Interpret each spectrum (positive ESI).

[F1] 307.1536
55.054; 77% C4H7+
69.070; 36% C5H9+
91.054; 32% C7H7+
157.028; 38%
163.038; 31% C9H7O3+ (loss of C8H16O2)
173.022; 52%
175.039; 100% C10H7O3+ (loss of C7H16O2)
187.038; 68%
191.034; 46% C10H7O4+ (loss of C7H16O)
201.054; 28%
Annotation: Ion C17H23O5+, likely [M+H]+ of C17H22O5; structure open. RT 8.2 min.
Structure candidates for C17H22O5 [M+H]+, most likely first: CCCCCCCC1CC2=CC(=O)C(C(=O)O)=C(O)C2=CO1: 15% | not listed: 85%

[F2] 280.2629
41.038; 54% C3H5+
43.054; 23% C3H7+
55.054; 100% C4H7+
57.069; 39%
67.054; 40% C5H7+
69.069; 82% C5H9+
77.039; 23% C6H5+
81.070; 69% C6H9+ (loss of C12H25NO)
91.054; 20% C7H7+ (loss of C11H27NO)
95.084; 45%
Annotation: The ion is C18H34NO+. RT 8.2 min.

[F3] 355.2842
55.054; 49% C4H7+
67.054; 99% C5H7+
69.069; 33% C5H9+
79.054; 24% C6H7+
81.070; 100% C6H9+
91.054; 24% C7H7+
93.069; 22% C7H9+
95.085; 76% C7H11+
105.070; 15% C8H9+
109.101; 19% C8H13+
Annotation: C21H38O4, [M+H]+: MG 18:2 or an isomer (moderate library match). Double-bond position and branching are not determined. RT 8.2 min.

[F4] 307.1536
175.038; 11% C10H7O3+ (loss of C7H16O2)
187.039; 5%
189.056; 4%
271.132; 11% C17H19O3+ (loss of 2 H2O)
289.143; 100% C17H21O4+ (loss of H2O)
Annotation: Ion C17H23O5+, likely [M+H]+ of C17H22O5; structure open. RT 8.4 min.

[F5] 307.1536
41.038; 37% C3H5+
55.054; 87% C4H7+
69.070; 27% C5H9+
103.053; 28% C8H7+
163.039; 42% C9H7O3+ (loss of C8H16O2)
175.039; 100% C10H7O3+ (loss of C7H16O2)
187.038; 79%
189.054; 30% C11H9O3+ (loss of C6H14O2)
191.034; 37% C10H7O4+ (loss of C7H16O)
201.054; 45%
Annotation: Ion C17H23O5+, likely [M+H]+ of C17H22O5; structure open. RT 8.2 min.
Structure candidates for C17H22O5 [M+H]+, most likely first: CCCCCCCC1CC2=CC(=O)C(C(=O)O)=C(O)C2=CO1: 15% | not listed: 85%

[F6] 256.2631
43.054; 19%
57.069; 29% C4H9+ (loss of C12H25NO)
69.070; 7% C5H9+ (loss of C11H25NO)
71.085; 6% C5H11+ (loss of C11H23NO)
74.059; 8% C3H8NO+ (loss of C13H26)
83.085; 7% C6H11+ (loss of C10H23NO)
88.075; 35% C4H10NO+ (loss of C12H24)
102.091; 20% C5H12NO+ (loss of C11H22)
116.107; 8% C6H14NO+ (loss of C10H20)
256.263; 100% C16H34NO+ (precursor)
Annotation: C16H33NO, seen as [M+H]+. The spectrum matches Palmitamide, CCCCCCCCCCCCCCCC(N)=O (MSI level 2). Lipid shorthand: FA 16:0 amide. Chain, branch and double-bond positions are not determined. RT 8.4 min.

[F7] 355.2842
81.069; 11% C6H9+
83.083; 11%
95.088; 17%
97.100; 24% C7H13+
123.116; 20% C9H15+
149.131; 18%
161.131; 12%
245.226; 89% C18H29+ (loss of C3H10O4)
263.237; 100% C18H31O+ (loss of C3H8O3)
337.270; 49%
Annotation: [M+H]+ of MG 18:2, C21H38O4; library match, given at the level the spectrum supports. RT 8.4 min.

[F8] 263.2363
43.053; 19% C3H7+
55.053; 63% C4H7+
67.054; 75% C5H7+ (loss of C13H24O)
73.937; 21%
79.054; 21% C6H7+ (loss of C12H24O)
80.059; 27%
81.069; 100% C6H9+ (loss of C12H22O)
109.097; 21%
191.086; 17%
215.086; 18%
Annotation: The ion is C18H31O+. Possibly formed in the source. RT 8.3 min.

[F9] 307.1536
55.054; 100% C4H7+
69.070; 30% C5H9+
119.050; 25% C8H7O+ (loss of C9H16O4)
147.045; 27% C9H7O2+ (loss of C8H16O3)
163.040; 37% C9H7O3+ (loss of C8H16O2)
173.023; 25%
175.039; 85% C10H7O3+ (loss of C7H16O2)
187.038; 68%
189.055; 33% C11H9O3+ (loss of C6H14O2)
191.033; 26% C10H7O4+ (loss of C7H16O)
Annotation: Ion C17H23O5+, likely [M+H]+ of C17H22O5; structure open. RT 8.3 min.
Structure candidates for C17H22O5 [M+H]+, most likely first: CCCCCCCC1CC2=CC(=O)C(C(=O)O)=C(O)C2=CO1: 15% | not listed: 85%

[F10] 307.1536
175.039; 13% C10H7O3+ (loss of C7H16O2)
187.038; 5%
189.054; 4% C11H9O3+ (loss of C6H14O2)
271.133; 17% C17H19O3+ (loss of 2 H2O)
289.143; 100% C17H21O4+ (loss of H2O)
Annotation: Ion C17H23O5+, likely [M+H]+ of C17H22O5; structure open. RT 8.3 min.

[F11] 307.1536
175.038; 11% C10H7O3+ (loss of C7H16O2)
187.039; 4%
201.054; 3%
271.132; 10% C17H19O3+ (loss of 2 H2O)
289.143; 100% C17H21O4+ (loss of H2O)
Annotation: Ion C17H23O5+, likely [M+H]+ of C17H22O5; structure open. RT 8.3 min.

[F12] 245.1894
43.018; 16% C2H3O+
57.033; 100% C3H5O+ (loss of C14H20)
93.070; 25% C7H9+ (loss of C10H16O)
105.070; 18% C8H9+ (loss of C9H16O)
107.085; 50% C8H11+ (loss of C9H14O)
111.080; 17% C7H11O+ (loss of C10H14)
119.085; 22% C9H11+ (loss of C8H14O)
133.101; 20% C10H13+ (loss of C7H12O)
158.109; 16% C12H14+•
173.133; 32% C13H17+ (loss of C4H8O)
Annotation: Best ion formula, uncertain: C17H25O+. RT 8.4 min.

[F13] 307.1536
55.054; 87% C4H7+
57.069; 29% C4H9+
91.053; 33% C7H7+
131.048; 31%
163.039; 43% C9H7O3+ (loss of C8H16O2)
173.022; 42%
175.039; 100% C10H7O3+ (loss of C7H16O2)
187.039; 63%
191.034; 35% C10H7O4+ (loss of C7H16O)
201.054; 36%
Annotation: Ion C17H23O5+, likely [M+H]+ of C17H22O5; structure open. RT 8.4 min.
Structure candidates for C17H22O5 [M+H]+, most likely first: CCCCCCCC1CC2=CC(=O)C(C(=O)O)=C(O)C2=CO1: 15% | not listed: 85%

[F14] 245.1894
57.033; 100% C3H5O+ (loss of C14H20)
85.064; 19% C5H9O+ (loss of C12H16)
107.085; 22% C8H11+ (loss of C9H14O)
111.080; 38% C7H11O+ (loss of C10H14)
133.101; 24% C10H13+ (loss of C7H12O)
137.096; 25% C9H13O+ (loss of C8H12)
161.132; 21% C12H17+ (loss of C5H8O)
173.132; 81% C13H17+ (loss of C4H8O)
187.149; 22%
245.190; 37% C17H25O+ (precursor)
Annotation: The ion is C17H25O+. RT 8.4 min.

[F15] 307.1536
41.038; 24% C3H5+
55.054; 79% C4H7+
57.069; 22% C4H9+
69.069; 27% C5H9+
157.028; 23%
163.037; 33%
173.023; 34%
175.039; 100% C10H7O3+ (loss of C7H16O2)
187.038; 58%
201.054; 43%
Annotation: Ion C17H23O5+, likely [M+H]+ of C17H22O5; structure open. RT 8.3 min.
Structure candidates for C17H22O5 [M+H]+, most likely first: CCCCCCCC1CC2=CC(=O)C(C(=O)O)=C(O)C2=CO1: 15% | not listed: 85%

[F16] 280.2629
81.069; 18% C6H9+ (loss of C12H25NO)
107.088; 12%
123.119; 17%
156.138; 12% C9H18NO+ (loss of C9H16)
163.146; 15%
170.155; 13% C10H20NO+ (loss of C8H14)
245.226; 26% C18H29+ (loss of H2O + NH3)
257.986; 14%
263.236; 78% C18H31O+ (loss of NH3)
280.263; 100% C18H34NO+ (precursor)
Annotation: The ion is C18H34NO+. RT 8.2 min.

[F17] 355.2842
41.038; 27%
55.054; 74% C4H7+
67.054; 100% C5H7+
69.069; 34% C5H9+
79.054; 24% C6H7+
81.070; 78% C6H9+
91.054; 35% C7H7+
93.070; 45% C7H9+
95.086; 47% C7H11+
109.101; 27% C8H13+
Annotation: [M+H]+ of C21H38O4. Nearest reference: MG 18:2; the fit is partial. Double-bond position and branching are not determined. RT 8.3 min.

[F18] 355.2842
81.070; 19% C6H9+
95.085; 24% C7H11+
109.101; 12% C8H13+
121.101; 13% C9H13+
123.117; 11% C9H15+
135.116; 14%
163.147; 12%
245.226; 85% C18H29+ (loss of C3H10O4)
263.237; 100% C18H31O+ (loss of C3H8O3)
337.273; 70% C21H37O3+ (loss of H2O)
Annotation: [M+H]+ of MG 18:2, C21H38O4; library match, given at the level the spectrum supports. RT 8.2 min.

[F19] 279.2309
67.054; 69% C5H7+
69.069; 13%
81.070; 100% C6H9+ (loss of C12H22O2)
83.085; 8% C6H11+ (loss of C12H20O2)
93.070; 14% C7H9+ (loss of C11H22O2)
95.085; 88% C7H11+ (loss of C11H20O2)
105.069; 8% C8H9+ (loss of C10H22O2)
109.101; 56% C8H13+ (loss of C10H18O2)
121.099; 10%
123.116; 26% C9H15+ (loss of C9H16O2)
Annotation: The ion is C18H31O2+. RT 8.4 min.

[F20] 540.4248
44.049; 9% C2H6N+
57.070; 8% C4H9+
62.060; 12% C2H8NO+
81.070; 25% C6H9+
84.080; 9% C5H10N+
95.086; 7% C7H11+
102.091; 64% C5H12NO+
123.116; 44% C9H15+
283.263; 100% C18H35O2+
340.321; 65% C21H42NO2+
Annotation: Ion C31H58NO6+, likely [M+H]+ of C31H57NO6; structure open. RT 8.2 min.
Structure candidates for C31H57NO6 [M+H]+, most likely first: CCCCCCCCCCCCCCCC(=O)OCCN1C(C)(C)CC(OC(=O)CCC(=O)O)CC1(C)C (in silico): 23% | not listed: 77%

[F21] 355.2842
81.070; 13% C6H9+
123.117; 9% C9H15+
147.116; 10% C11H15+
149.132; 15% C11H17+
151.147; 12%
161.131; 11%
175.145; 9%
245.226; 48% C18H29+ (loss of C3H10O4)
263.237; 100% C18H31O+ (loss of C3H8O3)
337.272; 54% C21H37O3+ (loss of H2O)
Annotation: Lipid MG 18:2 (C21H38O4, [M+H]+), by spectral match. RT 8.3 min.

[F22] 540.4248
44.049; 11% C2H6N+
62.060; 14% C2H8NO+
67.053; 9%
81.070; 24% C6H9+
84.080; 14% C5H10N+
95.085; 6% C7H11+
102.091; 66% C5H12NO+
123.116; 60% C9H15+
283.263; 100% C18H35O2+
340.321; 64% C21H42NO2+
Annotation: Ion C31H58NO6+, likely [M+H]+ of C31H57NO6; structure open. RT 8.3 min.
Structure candidates for C31H57NO6 [M+H]+, most likely first: CCCCCCCCCCCCCCCC(=O)OCCN1C(C)(C)CC(OC(=O)CCC(=O)O)CC1(C)C (in silico): 23% | not listed: 77%

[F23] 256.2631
43.054; 15%
55.054; 3% C4H7+
57.069; 22% C4H9+ (loss of C12H25NO)
71.085; 10% C5H11+ (loss of C11H23NO)
74.059; 4% C3H8NO+ (loss of C13H26)
83.085; 2% C6H11+ (loss of C10H23NO)
88.076; 27% C4H10NO+ (loss of C12H24)
102.092; 13% C5H12NO+ (loss of C11H22)
116.107; 4% C6H14NO+ (loss of C10H20)
256.263; 100% C16H34NO+ (precursor)
Annotation: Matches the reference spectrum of Palmitamide. Formula C16H33NO, ion [M+H]+, structure CCCCCCCCCCCCCCCC(N)=O. The spectrum does not place double bonds or branches. RT 8.3 min.

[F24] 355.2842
67.054; 35% C5H7+
69.069; 42% C5H9+
81.070; 100% C6H9+
95.085; 62% C7H11+
109.102; 55% C8H13+
121.101; 28% C9H13+
147.116; 23% C11H15+
175.148; 23% C13H19+ (loss of C8H20O4)
263.236; 29% C18H31O+ (loss of C3H8O3)
337.275; 21%
Annotation: Ion C21H39O4+, likely [M+H]+ of C21H38O4; structure open. RT 8.3 min.

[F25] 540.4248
43.054; 5% C3H7+
57.068; 10%
62.060; 9% C2H8NO+
81.070; 30% C6H9+
84.081; 13% C5H10N+
95.085; 9% C7H11+
102.091; 64% C5H12NO+
123.116; 43%
283.262; 100% C18H35O2+
340.320; 59% C21H42NO2+
Annotation: Ion C31H58NO6+, likely [M+H]+ of C31H57NO6; structure open. RT 8.3 min.
Structure candidates for C31H57NO6 [M+H]+, most likely first: CCCCCCCCCCCCCCCC(=O)OCCN1C(C)(C)CC(OC(=O)CCC(=O)O)CC1(C)C (in silico): 23% | not listed: 77%

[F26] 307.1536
175.039; 11% C10H7O3+ (loss of C7H16O2)
187.038; 6%
271.133; 13% C17H19O3+ (loss of 2 H2O)
289.144; 100% C17H21O4+ (loss of H2O)
Annotation: Ion C17H23O5+, likely [M+H]+ of C17H22O5; structure open. RT 8.3 min.

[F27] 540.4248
57.069; 12%
67.053; 13%
71.085; 13% C5H11+
81.070; 25% C6H9+
102.091; 81% C5H12NO+
123.118; 25%
283.262; 97% C18H35O2+
284.264; 17%
340.321; 100% C21H42NO2+
366.334; 11%
Annotation: Ion C31H58NO6+, likely [M+H]+ of C31H57NO6; structure open. RT 8.3 min.
Structure candidates for C31H57NO6 [M+H]+, most likely first: CCCCCCCCCCCCCCCC(=O)OCCN1C(C)(C)CC(OC(=O)CCC(=O)O)CC1(C)C (in silico): 23% | not listed: 77%

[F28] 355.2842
81.070; 16% C6H9+
95.084; 23%
109.101; 25% C8H13+
121.100; 14% C9H13+
123.117; 23% C9H15+
163.148; 20% C12H19+ (loss of C9H20O4)
189.163; 12% C14H21+ (loss of C7H18O4)
245.226; 80% C18H29+ (loss of C3H10O4)
263.237; 100% C18H31O+ (loss of C3H8O3)
337.273; 96% C21H37O3+ (loss of H2O)
Annotation: MG 18:2, C21H38O4, [M+H]+ (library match). RT 8.3 min.

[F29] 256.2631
41.038; 62% C3H5+
43.054; 100% C3H7+
44.012; 11% CH2NO+
55.054; 19% C4H7+
57.070; 51% C4H9+ (loss of C12H25NO)
69.069; 10%
71.085; 7% C5H11+ (loss of C11H23NO)
74.059; 9% C3H8NO+ (loss of C13H26)
88.075; 16% C4H10NO+ (loss of C12H24)
95.084; 7%
Annotation: Ion C16H34NO+, likely [M+H]+ of C16H33NO; structure open. RT 8.3 min.

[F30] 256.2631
41.038; 47% C3H5+
43.054; 100% C3H7+
44.012; 8% CH2NO+
46.027; 9%
55.054; 22% C4H7+
57.033; 14% C3H5O+ (loss of C13H29N)
57.069; 49% C4H9+ (loss of C12H25NO)
72.044; 5% C3H6NO+ (loss of C13H28)
74.060; 16% C3H8NO+ (loss of C13H26)
88.077; 5%
Annotation: Ion C16H34NO+, likely [M+H]+ of C16H33NO; structure open. RT 8.4 min.

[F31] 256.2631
41.038; 40% C3H5+
43.054; 100% C3H7+
44.012; 5% CH2NO+
55.054; 16% C4H7+
57.070; 31% C4H9+ (loss of C12H25NO)
69.069; 8%
71.085; 7% C5H11+ (loss of C11H23NO)
74.059; 11%
85.065; 5% C5H9O+ (loss of C11H25N)
88.077; 10%
Annotation: The ion is C16H34NO+. RT 8.3 min.

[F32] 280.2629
41.038; 18% C3H5+
43.054; 14% C3H7+
55.053; 100% C4H7+
57.070; 18% C4H9+
67.053; 39%
69.069; 26%
79.054; 15% C6H7+
81.069; 27% C6H9+ (loss of C12H25NO)
91.053; 14% C7H7+ (loss of C11H27NO)
95.086; 14% C7H11+ (loss of C11H23NO)
Annotation: The ion is C18H34NO+. RT 8.3 min.

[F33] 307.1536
175.040; 13% C10H7O3+ (loss of C7H16O2)
187.039; 5%
271.133; 14% C17H19O3+ (loss of 2 H2O)
289.144; 100% C17H21O4+ (loss of H2O)
Annotation: Ion C17H23O5+, likely [M+H]+ of C17H22O5; structure open. RT 8.3 min.

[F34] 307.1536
41.038; 35% C3H5+
55.054; 61% C4H7+
69.069; 55% C5H9+
91.054; 41% C7H7+
131.048; 29%
163.038; 29% C9H7O3+ (loss of C8H16O2)
173.022; 44%
175.039; 100% C10H7O3+ (loss of C7H16O2)
187.039; 69%
201.054; 44%
Annotation: Ion C17H23O5+, likely [M+H]+ of C17H22O5; structure open. RT 8.3 min.
Structure candidates for C17H22O5 [M+H]+, most likely first: CCCCCCCC1CC2=CC(=O)C(C(=O)O)=C(O)C2=CO1: 15% | not listed: 85%

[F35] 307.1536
175.038; 15% C10H7O3+ (loss of C7H16O2)
187.037; 6%
189.052; 3%
271.133; 11% C17H19O3+ (loss of 2 H2O)
289.144; 100% C17H21O4+ (loss of H2O)
Annotation: Ion C17H23O5+, likely [M+H]+ of C17H22O5; structure open. RT 8.2 min.

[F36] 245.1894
41.038; 28% C3H5+
43.018; 33% C2H3O+
55.053; 33%
57.033; 42% C3H5O+ (loss of C14H20)
67.054; 27% C5H7+ (loss of C12H18O)
77.039; 50% C6H5+ (loss of C11H20O)
79.054; 36% C6H7+ (loss of C11H18O)
91.054; 100% C7H7+ (loss of C10H18O)
105.070; 60% C8H9+ (loss of C9H16O)
143.086; 28% C11H11+ (loss of C6H14O)
Annotation: Ion C17H25O+, likely [M+H]+ of C17H24O; structure open. RT 8.4 min.

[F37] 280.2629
41.038; 100% C3H5+
43.053; 21%
55.053; 97% C4H7+
57.070; 57% C4H9+
67.054; 82% C5H7+
69.069; 77% C5H9+
79.054; 28% C6H7+
81.070; 50% C6H9+ (loss of C12H25NO)
83.085; 22% C6H11+ (loss of C12H23NO)
93.069; 20% C7H9+ (loss of C11H25NO)
Annotation: The ion is C18H34NO+. RT 8.2 min.

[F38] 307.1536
55.054; 90% C4H7+
57.069; 39% C4H9+
69.069; 34% C5H9+
91.053; 27% C7H7+
131.048; 32%
163.039; 29% C9H7O3+ (loss of C8H16O2)
173.023; 44%
175.038; 100% C10H7O3+ (loss of C7H16O2)
187.038; 85%
201.053; 34%
Annotation: Ion C17H23O5+, likely [M+H]+ of C17H22O5; structure open. RT 8.3 min.
Structure candidates for C17H22O5 [M+H]+, most likely first: CCCCCCCC1CC2=CC(=O)C(C(=O)O)=C(O)C2=CO1: 15% | not listed: 85%

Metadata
Species: Penicillium atrosanguineum
MS platform: 6545 Q-TOF LC/MS
Preparation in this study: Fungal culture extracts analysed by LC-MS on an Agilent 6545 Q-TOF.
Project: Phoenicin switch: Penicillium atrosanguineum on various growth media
